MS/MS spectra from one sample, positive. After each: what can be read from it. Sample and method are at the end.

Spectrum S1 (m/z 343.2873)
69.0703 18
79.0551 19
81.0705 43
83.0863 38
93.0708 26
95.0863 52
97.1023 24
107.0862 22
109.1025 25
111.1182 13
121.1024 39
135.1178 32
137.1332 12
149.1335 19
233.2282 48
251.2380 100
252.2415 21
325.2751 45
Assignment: Lipid MG 17:1 (C20H38O4, [M+H]+); chains and positions are not fixed. (p = 0.98). Eluted at 864 s.
Peak assignments: 69.0703 = C5H9+ | 79.0551 = C6H7+ | 81.0705 = C6H9+ | 83.0863 = C6H11+ | 93.0708 = C7H9+ | 95.0863 = C7H11+ | 97.1023 = C7H13+ | 107.0862 = C8H11+ | 109.1025 = C8H13+ | 111.1182 = C8H15+ | 121.1024 = C9H13+ | 135.1178 = C10H15+ | 137.1332 = C10H17+ | 149.1335 = C11H17+ (loss of C9H22O4) | 233.2282 = C17H29+ (loss of C3H10O4) | 251.2380 = C17H31O+ (loss of C3H8O3) | 325.2751 = C20H37O3+ (loss of H2O)

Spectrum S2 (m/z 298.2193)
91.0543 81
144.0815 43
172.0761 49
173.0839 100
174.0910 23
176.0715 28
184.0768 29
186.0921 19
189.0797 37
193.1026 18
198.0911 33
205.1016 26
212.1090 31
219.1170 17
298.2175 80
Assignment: Ion C20H28NO+, likely [M+H]+ of C20H27NO; structure open. (p = 0.95). Eluted at 757 s.
Structure candidates for C20H27NO [M+H]+, most likely first: 3-ethyl-2-non-1-enyl-1H-quinolin-4-one, CCCCCCCC=Cc1[nH]c2ccccc2c(=O)c1CC: 0.11 | 1,3-dimethyl-2-[(E)-non-2-enyl]quinolin-4-one, CCCCCCC=CCc1c(C)c(=O)c2ccccc2n1C: 0.07 | 2-dec-2-enyl-3-methyl-1H-quinolin-4-one, CCCCCCCC=CCc1[nH]c2ccccc2c(=O)c1C (in silico): 0.06 | 2-[(E)-dec-1-enyl]-1-methylquinolin-4-one, CCCCCCCCC=Cc1cc(=O)c2ccccc2n1C: 0.04 | not listed: 0.72
Peak assignments: 91.0543 = C7H7+ | 144.0815 = C10H10N+ (loss of C10H18O) | 172.0761 = C11H10NO+ (loss of C9H18) | 173.0839 = C11H11NO+• | 184.0768 = C12H10NO+ (loss of C8H18) | 186.0921 = C12H12NO+ (loss of C8H16) | 198.0911 = C13H12NO+ (loss of C7H16) | 212.1090 = C14H14NO+ (loss of C6H14) | 298.2175 = precursor

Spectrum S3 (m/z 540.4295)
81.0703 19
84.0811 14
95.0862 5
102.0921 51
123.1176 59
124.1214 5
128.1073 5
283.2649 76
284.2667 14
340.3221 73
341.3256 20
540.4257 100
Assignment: Ion C31H58NO6+, likely [M+H]+ of C31H57NO6; structure open. (p = 0.95). Eluted at 807 s.
Structure candidates for C31H57NO6 [M+H]+, most likely first: CCCCCCCCCCCCCCCC(=O)OCCN1C(C)(C)CC(OC(=O)CCC(=O)O)CC1(C)C (in silico): 0.23 | not listed: 0.77
Peak assignments: 81.0703 = C6H9+ | 84.0811 = C5H10N+ | 95.0862 = C7H11+ | 102.0921 = C5H12NO+ | 123.1176 = C9H15+ | 128.1073 = C7H14NO+ | 283.2649 = C18H35O2+ | 340.3221 = C21H42NO2+ | 540.4257 = precursor

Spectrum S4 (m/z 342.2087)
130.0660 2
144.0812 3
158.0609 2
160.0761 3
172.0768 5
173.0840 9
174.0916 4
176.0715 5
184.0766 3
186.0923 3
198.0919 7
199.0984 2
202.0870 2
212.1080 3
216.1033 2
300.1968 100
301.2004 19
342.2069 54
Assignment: Ion formula C21H28NO3+; adduct and structure open. (p = 0.94). Eluted at 745 s.
Peak assignments: 172.0768 = C11H10NO+ (loss of C10H18O2) | 174.0916 = C11H12NO+ (loss of C10H16O2) | 176.0715 = C10H10NO2+ (loss of C11H18O) | 198.0919 = C13H12NO+ (loss of C8H16O2) | 300.1968 = C19H26NO2+ (loss of C2H2O) | 342.2069 = precursor

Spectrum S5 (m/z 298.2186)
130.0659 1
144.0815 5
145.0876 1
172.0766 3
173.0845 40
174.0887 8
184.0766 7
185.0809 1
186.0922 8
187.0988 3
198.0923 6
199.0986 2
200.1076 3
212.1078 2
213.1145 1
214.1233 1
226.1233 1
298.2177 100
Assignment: Ion C20H28NO+, likely [M+H]+ of C20H27NO; structure open. (p = 0.97). Eluted at 706 s.
Structure candidates for C20H27NO [M+H]+, most likely first: 2-dec-2-enyl-3-methyl-1H-quinolin-4-one, CCCCCCCC=CCc1[nH]c2ccccc2c(=O)c1C (in silico): 0.08 | 3-ethyl-2-non-2-enyl-1H-quinolin-4-one, CCCCCCC=CCc1[nH]c2ccccc2c(=O)c1CC: 0.07 | 1,3-dimethyl-2-[(E)-non-2-enyl]quinolin-4-one, CCCCCCC=CCc1c(C)c(=O)c2ccccc2n1C: 0.04 | not listed: 0.81
Peak assignments: 144.0815 = C10H10N+ (loss of C10H18O) | 172.0766 = C11H10NO+ (loss of C9H18) | 173.0845 = C11H11NO+• | 184.0766 = C12H10NO+ (loss of C8H18) | 186.0922 = C12H12NO+ (loss of C8H16) | 198.0923 = C13H12NO+ (loss of C7H16) | 200.1076 = C13H14NO+ (loss of C7H14) | 212.1078 = C14H14NO+ (loss of C6H14) | 298.2177 = precursor

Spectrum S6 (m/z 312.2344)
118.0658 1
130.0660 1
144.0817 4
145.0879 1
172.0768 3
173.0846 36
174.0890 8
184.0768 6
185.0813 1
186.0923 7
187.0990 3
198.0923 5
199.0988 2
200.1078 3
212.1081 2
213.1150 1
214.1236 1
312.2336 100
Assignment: [M+H]+ of C21H29NO; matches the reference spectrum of CCCCCCCCC=CCc1[nH]c2ccccc2c(=O)c1C. Branching and double-bond position are not determined by this spectrum. Eluted at 754 s.
Peak assignments: 130.0660 = C9H8N+ (loss of C12H22O) | 144.0817 = C10H10N+ (loss of C11H20O) | 172.0768 = C11H10NO+ (loss of C10H20) | 173.0846 = C11H11NO+• | 184.0768 = C12H10NO+ (loss of C9H20) | 186.0923 = C12H12NO+ (loss of C9H18) | 198.0923 = C13H12NO+ (loss of C8H18) | 200.1078 = C13H14NO+ (loss of C8H16) | 212.1081 = C14H14NO+ (loss of C7H16) | 214.1236 = C14H16NO+ (loss of C7H14) | 312.2336 = precursor

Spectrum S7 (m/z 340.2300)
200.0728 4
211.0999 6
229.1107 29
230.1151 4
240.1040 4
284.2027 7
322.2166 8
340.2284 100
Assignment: Ion C22H30NO2+, likely [M+H]+ of C22H29NO2; structure open. (p = 0.72). Eluted at 839 s.
Peak assignments: 200.0728 = C12H10NO2+ (loss of C10H20) | 211.0999 = C14H13NO+• | 229.1107 = C14H15NO2+• | 240.1040 = C15H14NO2+ (loss of C7H16) | 284.2027 = C19H26NO+ (loss of C3H4O) | 322.2166 = C22H28NO+ (loss of H2O) | 340.2284 = precursor

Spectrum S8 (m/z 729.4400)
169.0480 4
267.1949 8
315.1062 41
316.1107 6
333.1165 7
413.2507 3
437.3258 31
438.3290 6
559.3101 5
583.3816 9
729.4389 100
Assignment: Ion C36H66NaO13+, likely [M+Na]+ of C36H66O13; structure open. (p = 0.98). Eluted at 871 s.
Structure candidates for C36H66O13 [M+Na]+, most likely first: CCCCCCCCCCCC(CC(=O)OC(CCCCCCC)CC(=O)O)OC1OC(C)C(O)C(O)C1OC1OC(C)C(O)C(O)C1O (in silico): 0.19 | not listed: 0.81
Peak assignments: 169.0480 = C6H10NaO4+ | 267.1949 = C14H28NaO3+ | 315.1062 = C12H20NaO8+ | 333.1165 = C12H22NaO9+ | 413.2507 = C20H38NaO7+ | 559.3101 = C26H48NaO11+ (loss of C10H18O2) | 583.3816 = C30H56NaO9+ (loss of C6H10O4) | 729.4389 = precursor

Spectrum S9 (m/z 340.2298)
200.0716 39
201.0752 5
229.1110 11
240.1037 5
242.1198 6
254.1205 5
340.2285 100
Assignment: Ion C22H30NO2+, likely [M+H]+ of C22H29NO2; structure open. (p = 0.80). Eluted at 706 s.
Peak assignments: 200.0716 = C12H10NO2+ (loss of C10H20) | 229.1110 = C14H15NO2+• | 240.1037 = C15H14NO2+ (loss of C7H16) | 242.1198 = C15H16NO2+ (loss of C7H14) | 254.1205 = C16H16NO2+ (loss of C6H14) | 340.2285 = precursor

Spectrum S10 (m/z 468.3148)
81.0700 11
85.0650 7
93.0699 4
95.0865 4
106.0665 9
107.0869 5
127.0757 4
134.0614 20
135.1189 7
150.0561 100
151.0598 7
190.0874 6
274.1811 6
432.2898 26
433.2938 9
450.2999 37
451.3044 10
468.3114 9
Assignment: Ion C29H42NO4+, likely [M+H]+ of C29H41NO4; structure open. (p = 0.91). Eluted at 789 s.
Structure candidates for C29H41NO4 [M+H]+, most likely first: Xanthomonic acid, CC(=CCCC(C)=CCc1cc(C(=O)O)ccc1N)CCC=C(C)CCC=C(C)CCC(=O)O: 0.48 | not listed: 0.52
Peak assignments: 81.0700 = C6H9+ | 85.0650 = C5H9O+ | 106.0665 = C7H8N+ | 107.0869 = C8H11+ | 127.0757 = C7H11O2+ | 134.0614 = C8H8NO+ | 150.0561 = C8H8NO2+ | 190.0874 = C11H12NO2+ | 274.1811 = C17H24NO2+ (loss of C12H18O2) | 432.2898 = C29H38NO2+ (loss of 2 H2O) | 450.2999 = C29H40NO3+ (loss of H2O) | 468.3114 = precursor

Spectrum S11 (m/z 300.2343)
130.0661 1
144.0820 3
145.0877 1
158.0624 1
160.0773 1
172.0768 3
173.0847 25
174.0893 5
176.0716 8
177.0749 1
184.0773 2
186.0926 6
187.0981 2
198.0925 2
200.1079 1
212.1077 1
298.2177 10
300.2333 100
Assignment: Ion C20H30NO+, likely [M+H]+ of C20H29NO; structure open. (p = 0.99). Eluted at 738 s.
Structure candidates for C20H29NO [M+H]+, most likely first: 2-decyl-3-methyl-1H-quinolin-4-one, CCCCCCCCCCc1[nH]c2ccccc2c(=O)c1C (in silico): 0.19 | 2-Undecyl-4(1H)-quinolinone, CCCCCCCCCCCc1cc(=O)c2ccccc2[nH]1: 0.04 | CCCCCCCCCCc1cc(OC)c2ccccc2n1: 0.04 | 2-(6,7-dimethyloctyl)-3-methyl-1H-quinolin-4-one, Cc1c(CCCCCC(C)C(C)C)[nH]c2ccccc2c1=O: 0.04 | 1-methyl-2-n-decylquinolin-4(1h)-one, CCCCCCCCCCc1cc(=O)c2ccccc2n1C: 0.03 | not listed: 0.66
Peak assignments: 130.0661 = C9H8N+ (loss of C11H22O) | 144.0820 = C10H10N+ (loss of C10H20O) | 172.0768 = C11H10NO+ (loss of C9H20) | 173.0847 = C11H11NO+• | 186.0926 = C12H12NO+ (loss of C8H18) | 200.1079 = C13H14NO+ (loss of C7H16) | 300.2333 = precursor

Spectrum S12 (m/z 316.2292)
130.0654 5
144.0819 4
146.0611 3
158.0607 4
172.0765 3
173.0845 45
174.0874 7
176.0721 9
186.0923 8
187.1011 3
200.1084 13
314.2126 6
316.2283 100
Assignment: Ion C20H30NO2+, likely [M+H]+ of C20H29NO2; structure open. (p = 0.99). Eluted at 736 s.
Structure candidates for C20H29NO2 [M+H]+, most likely first: 2-decyl-1-hydroxy-3-methylquinolin-4-one, CCCCCCCCCCc1c(C)c(=O)c2ccccc2n1O: 0.25 | 3-decyl-1-hydroxy-2-methylquinolin-4-one, CCCCCCCCCCc1c(C)n(O)c2ccccc2c1=O: 0.07 | 1-methoxy-3-methyl-2-nonylquinolin-4-one, CCCCCCCCCc1c(C)c(=O)c2ccccc2n1OC: 0.06 | not listed: 0.62
Peak assignments: 130.0654 = C9H8N+ (loss of C11H22O2) | 144.0819 = C10H10N+ (loss of C10H20O2) | 146.0611 = C9H8NO+ (loss of C11H22O) | 158.0607 = C10H8NO+ (loss of C10H22O) | 172.0765 = C11H10NO+ (loss of C9H20O) | 173.0845 = C11H11NO+• | 176.0721 = C10H10NO2+ (loss of C10H20) | 186.0923 = C12H12NO+ (loss of C8H18O) | 200.1084 = C13H14NO+ (loss of C7H16O) | 316.2283 = precursor

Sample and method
Organism: Burkholderia thailandensis
Mass spectrometer: impact II
Study design: Reference dataset of bacterial culture extracts contributed to the microbeMASST library. It includes Burkholderia thailandensis isolates grown in culture and Vibrio coralliilyticus and Pseudoalteromonas strains isolated from coral. Culture medium blanks are included.
Run details: material: bacterial culture extract
Tags: microbeMAAST, Burkholderia, Virbrio
